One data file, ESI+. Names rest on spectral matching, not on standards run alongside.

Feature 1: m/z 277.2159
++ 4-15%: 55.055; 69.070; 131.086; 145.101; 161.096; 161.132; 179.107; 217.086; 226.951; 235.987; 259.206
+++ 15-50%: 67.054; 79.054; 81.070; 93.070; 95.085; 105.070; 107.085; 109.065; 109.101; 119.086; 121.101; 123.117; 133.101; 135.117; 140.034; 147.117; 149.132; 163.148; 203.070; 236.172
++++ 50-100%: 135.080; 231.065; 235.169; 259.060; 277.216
The ion is C18H29O2+. Confidence 1.00. tR 7.3 min.
Peak formulas, by exact mass: 55.055: C4H7+; 67.054: C5H7+; 69.070: C5H9+; 79.054: C6H7+ (loss of C12H22O2); 81.070: C6H9+ (loss of C12H20O2); 93.070: C7H9+ (loss of C11H20O2); 95.085: C7H11+ (loss of C11H18O2); 105.070: C8H9+ (loss of C10H20O2); 107.085: C8H11+ (loss of C10H18O2); 109.065: C7H9O+ (loss of C11H20O); 109.101: C8H13+ (loss of C10H16O2); 119.086: C9H11+ (loss of C9H18O2); 121.101: C9H13+ (loss of C9H16O2); 123.117: C9H15+ (loss of C9H14O2); 131.086: C10H11+ (loss of C8H18O2); 133.101: C10H13+ (loss of C8H16O2); 135.080: C9H11O+ (loss of C9H18O); 135.117: C10H15+ (loss of C8H14O2); 145.101: C11H13+ (loss of C7H16O2); 147.117: C11H15+ (loss of C7H14O2); 149.132: C11H17+ (loss of C7H12O2); 161.096: C11H13O+ (loss of C7H16O); 161.132: C12H17+ (loss of C6H12O2); 163.148: C12H19+ (loss of C6H10O2); 179.107: C11H15O2+ (loss of C7H14); 235.169: C15H23O2+ (loss of C3H6); 259.206: C18H27O+ (loss of H2O); 277.216: precursor

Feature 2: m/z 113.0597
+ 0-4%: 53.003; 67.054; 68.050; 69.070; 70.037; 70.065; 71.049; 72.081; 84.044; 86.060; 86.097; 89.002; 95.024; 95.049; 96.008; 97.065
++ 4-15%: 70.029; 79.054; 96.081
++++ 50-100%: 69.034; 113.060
The ion is C6H9O2+. Confidence 1.00. tR 7.2 min.
Ranked candidates for C6H10O3 [M+H-H2O]+: (Hydroxyethyl)methacrylate, C=C(C)C(=O)OCCO (0.39); other (0.61)
Peak formulas, by exact mass: 67.054: C5H7+ (loss of CH2O2); 69.034: C4H5O+ (loss of C2H4O); 69.070: C5H9+ (loss of CO2); 113.060: precursor

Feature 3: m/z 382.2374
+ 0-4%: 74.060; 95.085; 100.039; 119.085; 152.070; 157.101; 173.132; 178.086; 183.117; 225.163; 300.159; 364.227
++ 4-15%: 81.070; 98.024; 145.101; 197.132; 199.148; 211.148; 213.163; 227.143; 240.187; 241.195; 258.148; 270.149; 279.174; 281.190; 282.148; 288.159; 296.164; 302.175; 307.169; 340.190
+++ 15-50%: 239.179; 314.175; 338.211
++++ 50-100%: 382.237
The ion is C24H32NO3+. Confidence 1.00. tR 7.3 min.
Peak formulas, by exact mass: 74.060: C3H8NO+; 81.070: C6H9+; 95.085: C7H11+; 98.024: C4H4NO2+; 100.039: C4H6NO2+; 119.085: C9H11+; 145.101: C11H13+; 152.070: C8H10NO2+; 157.101: C12H13+; 173.132: C13H17+; 178.086: C10H12NO2+; 183.117: C14H15+ (loss of C10H17NO3); 197.132: C15H17+ (loss of C9H15NO3); 199.148: C15H19+ (loss of C9H13NO3); 211.148: C16H19+ (loss of C8H13NO3); 213.163: C16H21+ (loss of C8H11NO3); 225.163: C17H21+ (loss of C7H11NO3); 227.143: C16H19O+ (loss of C8H13NO2); 239.179: C18H23+ (loss of C6H9NO3); 240.187: C18H24+•; 241.195: C18H25+ (loss of C6H7NO3); 258.148: C16H20NO2+ (loss of C8H12O); 270.149: C17H20NO2+ (loss of C7H12O); 279.174: C20H23O+ (loss of C4H9NO2); 281.190: C20H25O+ (loss of C4H7NO2); 282.148: C18H20NO2+ (loss of C6H12O); 288.159: C17H22NO3+ (loss of C7H10); 296.164: C19H22NO2+ (loss of C5H10O); 300.159: C18H22NO3+ (loss of C6H10); 302.175: C18H24NO3+ (loss of C6H8); 307.169: C21H23O2+ (loss of C3H9NO); 314.175: C19H24NO3+ (loss of C5H8); 338.211: C22H28NO2+ (loss of C2H4O); 340.190: C21H26NO3+ (loss of C3H6); 364.227: C24H30NO2+ (loss of H2O); 382.237: precursor

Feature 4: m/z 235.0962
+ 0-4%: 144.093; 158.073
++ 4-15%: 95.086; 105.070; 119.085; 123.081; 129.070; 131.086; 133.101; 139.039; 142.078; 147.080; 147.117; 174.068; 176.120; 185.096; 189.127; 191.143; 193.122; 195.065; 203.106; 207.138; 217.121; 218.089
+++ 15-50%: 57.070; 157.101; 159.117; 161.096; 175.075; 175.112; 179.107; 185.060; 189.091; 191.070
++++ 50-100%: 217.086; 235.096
The ion is C13H15O4+. Confidence 1.00. tR 7.3 min.
Peak formulas, by exact mass: 57.070: C4H9+ (loss of C9H6O4); 95.086: C7H11+ (loss of C6H4O4); 105.070: C8H9+ (loss of C5H6O4); 119.085: C9H11+ (loss of C4H4O4); 123.081: C8H11O+ (loss of C5H4O3); 129.070: C10H9+ (loss of C3H6O4); 131.086: C10H11+ (loss of C3H4O4); 133.101: C10H13+ (loss of C3H2O4); 139.039: C7H7O3+ (loss of C6H8O); 147.080: C10H11O+ (loss of C3H4O3); 147.117: C11H15+ (loss of C2O4); 157.101: C12H13+ (loss of CH2O4); 161.096: C11H13O+ (loss of C2H2O3); 175.075: C11H11O2+ (loss of C2H4O2); 179.107: C11H15O2+ (loss of C2O2); 185.060: C12H9O2+ (loss of CH6O2); 189.091: C12H13O2+ (loss of CH2O2); 191.070: C11H11O3+ (loss of C2H4O); 195.065: C10H11O4+ (loss of C3H4); 217.086: C13H13O3+ (loss of H2O); 235.096: precursor

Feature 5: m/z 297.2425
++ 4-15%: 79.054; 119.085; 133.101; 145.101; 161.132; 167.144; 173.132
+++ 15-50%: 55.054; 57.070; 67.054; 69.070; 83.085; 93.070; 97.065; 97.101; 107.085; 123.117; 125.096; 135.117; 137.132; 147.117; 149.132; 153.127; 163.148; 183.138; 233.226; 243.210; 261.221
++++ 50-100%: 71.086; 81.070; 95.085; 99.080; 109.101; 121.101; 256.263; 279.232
The ion is C18H33O3+. Confidence 1.00. tR 7.3 min.
Peak formulas, by exact mass: 55.054: C4H7+; 57.070: C4H9+; 67.054: C5H7+; 69.070: C5H9+; 71.086: C5H11+; 79.054: C6H7+; 81.070: C6H9+; 83.085: C6H11+; 93.070: C7H9+; 95.085: C7H11+; 97.065: C6H9O+; 97.101: C7H13+; 99.080: C6H11O+ (loss of C12H22O2); 107.085: C8H11+ (loss of C10H22O3); 109.101: C8H13+ (loss of C10H20O3); 119.085: C9H11+ (loss of C9H22O3); 121.101: C9H13+ (loss of C9H20O3); 123.117: C9H15+ (loss of C9H18O3); 125.096: C8H13O+ (loss of C10H20O2); 133.101: C10H13+ (loss of C8H20O3); 135.117: C10H15+ (loss of C8H18O3); 137.132: C10H17+ (loss of C8H16O3); 145.101: C11H13+ (loss of C7H20O3); 147.117: C11H15+ (loss of C7H18O3); 149.132: C11H17+ (loss of C7H16O3); 153.127: C10H17O+ (loss of C8H16O2); 161.132: C12H17+ (loss of C6H16O3); 163.148: C12H19+ (loss of C6H14O3); 167.144: C11H19O+ (loss of C7H14O2); 183.138: C11H19O2+ (loss of C7H14O); 233.226: C17H29+ (loss of CH2O2 + H2O); 243.210: C18H27+ (loss of 3 H2O); 261.221: C18H29O+ (loss of 2 H2O); 279.232: C18H31O2+ (loss of H2O)

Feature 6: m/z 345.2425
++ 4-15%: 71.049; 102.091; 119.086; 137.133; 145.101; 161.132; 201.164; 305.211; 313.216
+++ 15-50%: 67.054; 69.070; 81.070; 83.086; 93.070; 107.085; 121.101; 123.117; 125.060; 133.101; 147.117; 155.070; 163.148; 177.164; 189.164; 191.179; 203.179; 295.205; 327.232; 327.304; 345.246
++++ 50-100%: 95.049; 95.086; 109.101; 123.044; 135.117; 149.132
The ion is C22H33O3+. Confidence 1.00. tR 7.3 min.
Peak formulas, by exact mass: 67.054: C5H7+; 69.070: C5H9+; 71.049: C4H7O+; 81.070: C6H9+; 83.086: C6H11+; 93.070: C7H9+; 95.049: C6H7O+; 95.086: C7H11+; 107.085: C8H11+; 109.101: C8H13+; 119.086: C9H11+; 121.101: C9H13+; 123.044: C7H7O2+; 123.117: C9H15+; 125.060: C7H9O2+; 133.101: C10H13+; 135.117: C10H15+; 137.133: C10H17+; 145.101: C11H13+; 147.117: C11H15+ (loss of C11H18O3); 149.132: C11H17+ (loss of C11H16O3); 155.070: C8H11O3+ (loss of C14H22); 161.132: C12H17+ (loss of C10H16O3); 163.148: C12H19+ (loss of C10H14O3); 177.164: C13H21+ (loss of C9H12O3); 189.164: C14H21+ (loss of C8H12O3); 191.179: C14H23+ (loss of C8H10O3); 201.164: C15H21+ (loss of C7H12O3); 203.179: C15H23+ (loss of C7H10O3); 295.205: C21H27O+ (loss of CH6O2); 305.211: C19H29O3+ (loss of C3H4); 313.216: C21H29O2+ (loss of CH4O); 327.232: C22H31O2+ (loss of H2O); 345.246: precursor

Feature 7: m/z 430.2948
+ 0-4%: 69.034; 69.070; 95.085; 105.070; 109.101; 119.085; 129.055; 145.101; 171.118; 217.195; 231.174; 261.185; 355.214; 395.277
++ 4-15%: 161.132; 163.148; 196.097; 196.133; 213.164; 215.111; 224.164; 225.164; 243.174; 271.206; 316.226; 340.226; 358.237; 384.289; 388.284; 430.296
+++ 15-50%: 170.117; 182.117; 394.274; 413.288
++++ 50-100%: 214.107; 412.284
Level 2: C26H39NO4 | [M+H]+ | CCC(C)c1c(O)c(C(=O)C2C3C(C)CC(C)CC3C=CC2C2(C)OC2C)c(O)n1C. tR 7.2 min.
Peak formulas, by exact mass: 69.070: C5H9+; 95.085: C7H11+; 105.070: C8H9+; 109.101: C8H13+; 119.085: C9H11+; 145.101: C11H13+; 161.132: C12H17+; 163.148: C12H19+; 170.117: C9H16NO2+ (*c1c(O)c(C(C)CC)n(C)c1O); 182.117: C10H16NO2+; 196.097: C10H14NO3+ (*C(=O)c1c(O)c(C(C)CC)n(C)c1O); 196.133: C11H18NO2+; 213.164: C16H21+; 214.107: C10H16NO4+; 217.195: C16H25+; 224.164: C13H22NO2+; 225.164: C17H21+; 231.174: C16H23O+ (loss of C10H17NO3); 243.174: C17H23O+ (loss of C9H17NO3); 261.185: C17H25O2+ (*C(=O)C1C2C(C)CC(C)CC2C=CC1C1(C)OC1C); 316.226: C20H30NO2+ (loss of C6H10O2); 340.226: C22H30NO2+ (loss of C4H10O2); 358.237: C22H32NO3+ (*C1C=CC2CC(C)CC(C)C2C1C(=O)c1c(O)c(C(C)CC)n(C)c1O); 384.289: C25H38NO2+ (loss of CH2O2); 388.284: C24H38NO3+ (loss of C2H2O); 394.274: C26H36NO2+ (loss of 2 H2O); 412.284: C26H38NO3+ (loss of H2O); 430.296: precursor

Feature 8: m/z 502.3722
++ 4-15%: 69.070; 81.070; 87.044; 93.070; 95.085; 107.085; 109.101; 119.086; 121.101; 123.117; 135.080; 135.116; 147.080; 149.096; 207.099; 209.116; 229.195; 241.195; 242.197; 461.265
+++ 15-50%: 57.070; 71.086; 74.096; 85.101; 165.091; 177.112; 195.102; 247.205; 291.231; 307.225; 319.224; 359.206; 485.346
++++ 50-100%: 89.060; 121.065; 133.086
The ion is C27H52NO7+. Class: Benzene and substituted derivatives. Confidence 1.00. tR 7.2 min.
Peak formulas, by exact mass: 57.070: C4H9+; 69.070: C5H9+; 71.086: C5H11+; 81.070: C6H9+; 85.101: C6H13+; 87.044: C4H7O2+; 93.070: C7H9+; 95.085: C7H11+; 107.085: C8H11+; 109.101: C8H13+; 119.086: C9H11+; 121.065: C8H9O+; 121.101: C9H13+; 123.117: C9H15+; 135.080: C9H11O+; 135.116: C10H15+; 147.080: C10H11O+; 149.096: C10H13O+; 165.091: C10H13O2+; 195.102: C11H15O3+; 209.116: C12H17O3+; 229.195: C17H25+; 241.195: C18H25+; 247.205: C17H27O+; 359.206: C18H31O7+ (loss of C9H21N); 485.346: C27H49O7+ (loss of NH3)

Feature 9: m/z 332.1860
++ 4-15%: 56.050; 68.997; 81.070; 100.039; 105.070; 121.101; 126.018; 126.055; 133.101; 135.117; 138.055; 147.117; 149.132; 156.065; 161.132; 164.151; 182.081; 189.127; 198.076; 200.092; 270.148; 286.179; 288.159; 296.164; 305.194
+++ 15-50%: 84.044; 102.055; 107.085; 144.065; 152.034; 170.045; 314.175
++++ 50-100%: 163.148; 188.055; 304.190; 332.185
The ion is C19H26NO4+. Confidence 1.00. tR 7.3 min.
Peak formulas, by exact mass: 56.050: C3H6N+; 68.997: C3HO2+; 81.070: C6H9+; 84.044: C4H6NO+; 100.039: C4H6NO2+; 102.055: C4H8NO2+; 105.070: C8H9+; 107.085: C8H11+; 121.101: C9H13+; 126.018: C5H4NO3+; 126.055: C6H8NO2+; 133.101: C10H13+ (loss of C9H13NO4); 135.117: C10H15+ (loss of C9H11NO4); 138.055: C7H8NO2+ (loss of C12H18O2); 144.065: C6H10NO3+ (loss of C13H16O); 147.117: C11H15+ (loss of C8H11NO4); 149.132: C11H17+ (loss of C8H9NO4); 152.034: C7H6NO3+ (loss of C12H20O); 156.065: C7H10NO3+ (loss of C12H16O); 161.132: C12H17+ (loss of C7H9NO4); 163.148: C12H19+ (loss of C7H7NO4); 170.045: C7H8NO4+ (loss of C12H18); 182.081: C9H12NO3+ (loss of C10H14O); 189.127: C13H17O+ (loss of C6H9NO3); 198.076: C9H12NO4+ (loss of C10H14); 200.092: C9H14NO4+ (loss of C10H12); 270.148: C17H20NO2+ (loss of C2H6O2); 286.179: C18H24NO2+ (loss of CH2O2); 288.159: C17H22NO3+ (loss of C2H4O); 296.164: C19H22NO2+ (loss of 2 H2O); 304.190: C18H26NO3+ (loss of CO); 314.175: C19H24NO3+ (loss of H2O); 332.185: precursor

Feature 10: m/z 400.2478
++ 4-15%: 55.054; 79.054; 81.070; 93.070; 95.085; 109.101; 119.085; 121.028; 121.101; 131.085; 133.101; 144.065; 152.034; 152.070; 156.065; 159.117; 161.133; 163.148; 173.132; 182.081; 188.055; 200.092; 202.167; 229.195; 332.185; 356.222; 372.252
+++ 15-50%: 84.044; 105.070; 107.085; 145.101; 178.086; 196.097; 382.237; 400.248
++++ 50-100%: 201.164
Neutral formula C24H33NO4 ([M+H]+); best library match Altersetin, SMILES CC=CC=CC1C=CC2CC(C)CCC2C1(C)C(O)=C1C(=O)C(C(C)O)N=C1O. The isomer CC=CC=CC1C=CC2CC(C)CCC2C1(C)C(=O)c1c(O)[nH]c(C(C)O)c1O fits about as well. Belongs to Organoheterocyclic compounds / Pyrrolines. tR 7.4 min.
Peak formulas, by exact mass: 79.054: C6H7+; 81.070: C6H9+; 84.044: C4H6NO+; 93.070: C7H9+; 95.085: C7H11+; 105.070: C8H9+; 107.085: C8H11+; 109.101: C8H13+; 119.085: C9H11+; 121.028: C7H5O2+; 121.101: C9H13+; 131.085: C10H11+; 133.101: C10H13+; 145.101: C11H13+; 152.034: C7H6NO3+; 152.070: C8H10NO2+; 156.065: C7H10NO3+; 159.117: C12H15+; 161.133: C12H17+; 163.148: C12H19+; 173.132: C13H17+; 178.086: C10H12NO2+; 182.081: C9H12NO3+; 196.097: C10H14NO3+; 201.164: C15H21+ (loss of C9H13NO4); 332.185: C19H26NO4+ (loss of C5H8); 382.237: C24H32NO3+ (loss of H2O); 400.248: precursor

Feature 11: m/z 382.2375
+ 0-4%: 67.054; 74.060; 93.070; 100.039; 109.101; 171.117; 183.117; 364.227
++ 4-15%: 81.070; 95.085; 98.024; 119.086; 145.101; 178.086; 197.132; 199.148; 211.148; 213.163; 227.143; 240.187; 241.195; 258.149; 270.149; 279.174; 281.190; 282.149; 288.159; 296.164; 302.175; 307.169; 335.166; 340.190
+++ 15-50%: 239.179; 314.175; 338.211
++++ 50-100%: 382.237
The ion is C24H32NO3+. Confidence 1.00. tR 7.5 min.
Peak formulas, by exact mass: 67.054: C5H7+; 74.060: C3H8NO+; 81.070: C6H9+; 93.070: C7H9+; 95.085: C7H11+; 98.024: C4H4NO2+; 100.039: C4H6NO2+; 109.101: C8H13+; 119.086: C9H11+; 145.101: C11H13+; 171.117: C13H15+; 178.086: C10H12NO2+; 183.117: C14H15+ (loss of C10H17NO3); 197.132: C15H17+ (loss of C9H15NO3); 199.148: C15H19+ (loss of C9H13NO3); 211.148: C16H19+ (loss of C8H13NO3); 213.163: C16H21+ (loss of C8H11NO3); 227.143: C16H19O+ (loss of C8H13NO2); 239.179: C18H23+ (loss of C6H9NO3); 240.187: C18H24+•; 241.195: C18H25+ (loss of C6H7NO3); 258.149: C16H20NO2+ (loss of C8H12O); 270.149: C17H20NO2+ (loss of C7H12O); 279.174: C20H23O+ (loss of C4H9NO2); 281.190: C20H25O+ (loss of C4H7NO2); 282.149: C18H20NO2+ (loss of C6H12O); 288.159: C17H22NO3+ (loss of C7H10); 296.164: C19H22NO2+ (loss of C5H10O); 302.175: C18H24NO3+ (loss of C6H8); 307.169: C21H23O2+ (loss of C3H9NO); 314.175: C19H24NO3+ (loss of C5H8); 338.211: C22H28NO2+ (loss of C2H4O); 340.190: C21H26NO3+ (loss of C3H6); 364.227: C24H30NO2+ (loss of H2O); 382.237: precursor

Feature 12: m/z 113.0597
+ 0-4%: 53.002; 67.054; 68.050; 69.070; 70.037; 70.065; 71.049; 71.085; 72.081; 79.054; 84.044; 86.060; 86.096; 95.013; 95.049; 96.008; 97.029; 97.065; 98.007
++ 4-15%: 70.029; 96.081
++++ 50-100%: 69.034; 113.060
The ion is C6H9O2+. Possibly formed in the source. Confidence 1.00. tR 7.5 min.
Peak formulas, by exact mass: 69.034: C4H5O+ (loss of C2H4O); 69.070: C5H9+ (loss of CO2); 113.060: precursor

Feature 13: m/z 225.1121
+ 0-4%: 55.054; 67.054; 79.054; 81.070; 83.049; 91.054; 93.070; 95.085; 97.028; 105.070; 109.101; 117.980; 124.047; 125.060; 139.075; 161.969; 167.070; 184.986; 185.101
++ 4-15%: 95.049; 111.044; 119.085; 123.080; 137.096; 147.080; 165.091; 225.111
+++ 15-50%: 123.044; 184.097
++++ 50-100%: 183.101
C12H17O4+; most likely C12H16O4 as [M+H]+. No structure assigned. Confidence 0.97. tR 7.4 min.
Peak formulas, by exact mass: 95.049: C6H7O+ (loss of C6H10O3); 111.044: C6H7O2+ (loss of C6H10O2); 119.085: C9H11+ (loss of C3H6O4); 123.044: C7H7O2+ (loss of C5H10O2); 123.080: C8H11O+ (loss of C4H6O3); 137.096: C9H13O+ (loss of C3H4O3); 147.080: C10H11O+ (loss of C2H6O3); 165.091: C10H13O2+ (loss of C2H4O2); 183.101: C10H15O3+ (loss of C2H2O); 225.111: precursor

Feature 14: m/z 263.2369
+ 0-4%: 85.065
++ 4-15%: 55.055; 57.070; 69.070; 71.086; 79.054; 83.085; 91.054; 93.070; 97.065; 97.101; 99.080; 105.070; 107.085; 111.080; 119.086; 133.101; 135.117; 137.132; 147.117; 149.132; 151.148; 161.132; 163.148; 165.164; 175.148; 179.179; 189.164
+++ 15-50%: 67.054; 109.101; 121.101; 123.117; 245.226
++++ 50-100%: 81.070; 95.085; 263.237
The ion is C18H31O+. Class: Fatty Acyls. Confidence 1.00. tR 7.5 min.
Peak formulas, by exact mass: 55.055: C4H7+; 57.070: C4H9+; 67.054: C5H7+ (loss of C13H24O); 69.070: C5H9+ (loss of C13H22O); 71.086: C5H11+ (loss of C13H20O); 79.054: C6H7+ (loss of C12H24O); 81.070: C6H9+ (loss of C12H22O); 83.085: C6H11+ (loss of C12H20O); 85.065: C5H9O+ (loss of C13H22); 91.054: C7H7+ (loss of C11H24O); 93.070: C7H9+ (loss of C11H22O); 95.085: C7H11+ (loss of C11H20O); 97.065: C6H9O+ (loss of C12H22); 97.101: C7H13+ (loss of C11H18O); 99.080: C6H11O+ (loss of C12H20); 105.070: C8H9+ (loss of C10H22O); 107.085: C8H11+ (loss of C10H20O); 109.101: C8H13+ (loss of C10H18O); 111.080: C7H11O+ (loss of C11H20); 119.086: C9H11+ (loss of C9H20O); 121.101: C9H13+ (loss of C9H18O); 123.117: C9H15+ (loss of C9H16O); 133.101: C10H13+ (loss of C8H18O); 135.117: C10H15+ (loss of C8H16O); 137.132: C10H17+ (loss of C8H14O); 147.117: C11H15+ (loss of C7H16O); 149.132: C11H17+ (loss of C7H14O); 151.148: C11H19+ (loss of C7H12O); 161.132: C12H17+ (loss of C6H14O); 163.148: C12H19+ (loss of C6H12O); 165.164: C12H21+ (loss of C6H10O); 175.148: C13H19+ (loss of C5H12O); 179.179: C13H23+ (loss of C5H8O); 189.164: C14H21+ (loss of C4H10O); 245.226: C18H29+ (loss of H2O); 263.237: precursor

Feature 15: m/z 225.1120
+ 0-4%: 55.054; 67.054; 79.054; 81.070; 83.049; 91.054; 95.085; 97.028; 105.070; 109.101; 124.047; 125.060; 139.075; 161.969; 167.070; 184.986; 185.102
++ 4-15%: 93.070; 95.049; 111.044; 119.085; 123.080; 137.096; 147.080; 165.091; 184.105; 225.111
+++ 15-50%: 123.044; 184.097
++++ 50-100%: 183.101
C12H17O4+; most likely C12H16O4 as [M+H]+. No structure assigned. Confidence 0.97. tR 7.2 min.
Peak formulas, by exact mass: 93.070: C7H9+ (loss of C5H8O4); 95.049: C6H7O+ (loss of C6H10O3); 111.044: C6H7O2+ (loss of C6H10O2); 119.085: C9H11+ (loss of C3H6O4); 123.044: C7H7O2+ (loss of C5H10O2); 123.080: C8H11O+ (loss of C4H6O3); 137.096: C9H13O+ (loss of C3H4O3); 147.080: C10H11O+ (loss of C2H6O3); 165.091: C10H13O2+ (loss of C2H4O2); 183.101: C10H15O3+ (loss of C2H2O); 225.111: precursor

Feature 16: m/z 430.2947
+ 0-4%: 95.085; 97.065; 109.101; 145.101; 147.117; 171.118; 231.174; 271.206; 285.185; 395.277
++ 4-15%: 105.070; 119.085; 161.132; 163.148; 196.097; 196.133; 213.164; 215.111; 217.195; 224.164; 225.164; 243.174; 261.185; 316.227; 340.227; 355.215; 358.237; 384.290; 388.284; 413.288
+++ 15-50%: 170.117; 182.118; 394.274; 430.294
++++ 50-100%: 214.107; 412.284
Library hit: CCC(C)c1c(O)c(C(=O)C2C3C(C)CC(C)CC3C=CC2C2(C)OC2C)c(O)n1C; C26H39NO4; [M+H]+. tR 7.4 min.
Peak formulas, by exact mass: 95.085: C7H11+; 97.065: C6H9O+; 105.070: C8H9+; 109.101: C8H13+; 119.085: C9H11+; 145.101: C11H13+; 147.117: C11H15+; 161.132: C12H17+; 163.148: C12H19+; 170.117: C9H16NO2+ (*c1c(O)c(C(C)CC)n(C)c1O); 182.118: C10H16NO2+; 196.097: C10H14NO3+ (*C(=O)c1c(O)c(C(C)CC)n(C)c1O); 196.133: C11H18NO2+; 213.164: C16H21+; 214.107: C10H16NO4+; 217.195: C16H25+; 224.164: C13H22NO2+; 225.164: C17H21+; 231.174: C16H23O+ (loss of C10H17NO3); 243.174: C17H23O+ (loss of C9H17NO3); 261.185: C17H25O2+ (*C(=O)C1C2C(C)CC(C)CC2C=CC1C1(C)OC1C); 285.185: C19H25O2+ (loss of C7H15NO2); 316.227: C20H30NO2+ (loss of C6H10O2); 340.227: C22H30NO2+ (loss of C4H10O2); 358.237: C22H32NO3+ (*C1C=CC2CC(C)CC(C)C2C1C(=O)c1c(O)c(C(C)CC)n(C)c1O); 384.290: C25H38NO2+ (loss of CH2O2); 388.284: C24H38NO3+ (loss of C2H2O); 394.274: C26H36NO2+ (loss of 2 H2O); 412.284: C26H38NO3+ (loss of H2O); 430.294: precursor

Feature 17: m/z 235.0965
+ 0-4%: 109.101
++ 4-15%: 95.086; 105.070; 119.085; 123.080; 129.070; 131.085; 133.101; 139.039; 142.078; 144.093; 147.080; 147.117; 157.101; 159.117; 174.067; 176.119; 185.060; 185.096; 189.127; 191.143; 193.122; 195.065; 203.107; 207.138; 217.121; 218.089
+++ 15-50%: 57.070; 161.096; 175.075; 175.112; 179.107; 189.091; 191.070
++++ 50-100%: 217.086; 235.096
The ion is C13H15O4+. Confidence 1.00. tR 7.5 min.
Peak formulas, by exact mass: 57.070: C4H9+ (loss of C9H6O4); 95.086: C7H11+ (loss of C6H4O4); 105.070: C8H9+ (loss of C5H6O4); 119.085: C9H11+ (loss of C4H4O4); 123.080: C8H11O+ (loss of C5H4O3); 129.070: C10H9+ (loss of C3H6O4); 131.085: C10H11+ (loss of C3H4O4); 133.101: C10H13+ (loss of C3H2O4); 139.039: C7H7O3+ (loss of C6H8O); 147.080: C10H11O+ (loss of C3H4O3); 147.117: C11H15+ (loss of C2O4); 157.101: C12H13+ (loss of CH2O4); 161.096: C11H13O+ (loss of C2H2O3); 174.067: C11H10O2+•; 175.075: C11H11O2+ (loss of C2H4O2); 179.107: C11H15O2+ (loss of C2O2); 185.060: C12H9O2+ (loss of CH6O2); 189.091: C12H13O2+ (loss of CH2O2); 191.070: C11H11O3+ (loss of C2H4O); 195.065: C10H11O4+ (loss of C3H4); 217.086: C13H13O3+ (loss of H2O); 235.096: precursor

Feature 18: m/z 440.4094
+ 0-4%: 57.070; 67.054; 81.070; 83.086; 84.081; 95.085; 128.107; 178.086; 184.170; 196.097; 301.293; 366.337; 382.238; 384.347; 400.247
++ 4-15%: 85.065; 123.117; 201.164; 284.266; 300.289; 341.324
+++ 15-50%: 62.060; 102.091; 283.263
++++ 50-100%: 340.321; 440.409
C27H54NO3+; most likely C27H53NO3 as [M+H]+. No structure assigned. Class: Fatty Acyls. Confidence 0.98. tR 7.3 min.
Ranked candidates for C27H53NO3 [M+H]+: CCCCCCCCCCCCCCCC(=O)OCCN1C(C)(C)CC(O)CC1(C)C (in silico) (0.20); other (0.80)
Peak formulas, by exact mass: 57.070: C4H9+; 62.060: C2H8NO+; 81.070: C6H9+; 84.081: C5H10N+; 85.065: C5H9O+; 102.091: C5H12NO+; 123.117: C9H15+; 201.164: C15H21+; 283.263: C18H35O2+ (loss of C9H19NO); 300.289: C18H38NO2+ (loss of C9H16O); 340.321: C21H42NO2+ (loss of C6H12O); 440.409: precursor

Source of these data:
Sample origin: Alternaria
Mass spectrometer: Q Exactive
Sample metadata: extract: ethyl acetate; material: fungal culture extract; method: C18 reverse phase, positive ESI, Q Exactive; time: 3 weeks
Title: Chemical and Genetic Fungal Diversity
MassIVE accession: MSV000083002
